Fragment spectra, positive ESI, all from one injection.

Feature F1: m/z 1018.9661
1018.9684:100[C65H128NO6+ precursor] 719.6861:23 605.5449:19 717.6723:16[C47H89O4+] 633.5801:10[C41H77O4+] 689.6426:8[C45H85O4+] 691.6570:3[C45H87O4+] 745.7044:3[C49H93O4+] 661.6080:2 747.7182:1[C49H95O4+]
Annotation?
triacylglycerol; TG 62:1; C65H124O6; [M+NH4]+. RT = 12.2 min

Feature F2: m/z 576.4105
576.4086:100[C29H55N5NaO5+ precursor] 559.3815:17[C29H52N4NaO5+ loss of NH3] 102.1285:6[C6H16N+] 516.1899:4 277.2159:4[C18H29O2+] 447.2626:3 133.0874:2 233.1929:1 88.1136:1 186.1606:1[C9H20N3O+]
Annotation?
C29H55N5NaO5+ fits the precursor and fragments; [M+Na]+ of C29H55N5O5. Structure not assigned. RT = 13.9 min

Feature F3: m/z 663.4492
663.4503:100[C42H64O4P+ precursor] 607.3892:28[C38H56O4P+ loss of C4H8] 495.2641:28[C30H40O4P+] 551.3278:22[C34H48O4P+] 576.4154:10 439.2008:9[C26H32O4P+] 562.4017:8 383.1393:3[C22H24O4P+] 102.1279:3 327.0802:1
Which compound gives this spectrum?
Formula C42H63O4P, ion [M+H]+. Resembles Tris(2,4-di-tert-butylphenyl)phosphate (CC(C)(C)c1ccc(OP(=O)(Oc2ccc(C(C)(C)C)cc2C(C)(C)C)Oc2ccc(C(C)(C)C)cc2C(C)(C)C)c(C(C)(C)C)c1) but not peak for peak; possibly an isomer. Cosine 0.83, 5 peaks. RT = 15.7 min

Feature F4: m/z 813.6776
813.6756:100[C47H94N2O6P+ precursor] 184.0733:16[C5H15NO4P+] 628.5279:3 628.5501:3 197.0801:2 796.6260:1 753.4761:1 795.6708:1[C47H92N2O5P+ loss of H2O] 796.6503:1
What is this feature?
sphingomyelin; SM 42:2;O2; C47H93N2O6P; [M+H]+. RT = 15.3 min

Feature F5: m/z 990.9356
990.9360:100[C63H124NO6+ precursor] 691.6556:28[C45H87O4+] 605.5466:22[C39H73O4+] 689.6405:19[C45H85O4+] 717.6718:15[C47H89O4+] 577.5157:11[C37H69O4+] 663.6228:6 661.6102:2[C43H81O4+] 633.5783:2[C41H77O4+] 905.7535:1
What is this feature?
Lipid: TG 60:1 (C63H120O6, [M+NH4]+). RT = 11.7 min

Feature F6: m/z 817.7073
817.7004:100 184.0723:18[C5H15NO4P+] 759.5675:10 185.0762:4 758.5093:1 757.5703:1 186.0740:1 758.5823:1 546.4601:1 548.4716:1
Annotation?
[M+H]+ of SM 42:0;O2, C47H97N2O6P (rule-based lipid annotation). RT = 14.5 min

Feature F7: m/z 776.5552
776.5557:100[C45H79NO7P+ precursor] 385.2765:30[C28H35N+•] 591.3627:10 716.4370:6 635.5102:6 716.4910:4 392.2932:4 184.0850:3 393.3274:2 716.4702:1
What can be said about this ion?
The ion is C45H79NO7P+. Class: Glycerophospholipids. Estimated probability 0.97. RT = 15.2 min

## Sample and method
Source: Mus musculus
This injection: material: kidney; enos background: +/+; health: diabetic; genotype: db/db
Data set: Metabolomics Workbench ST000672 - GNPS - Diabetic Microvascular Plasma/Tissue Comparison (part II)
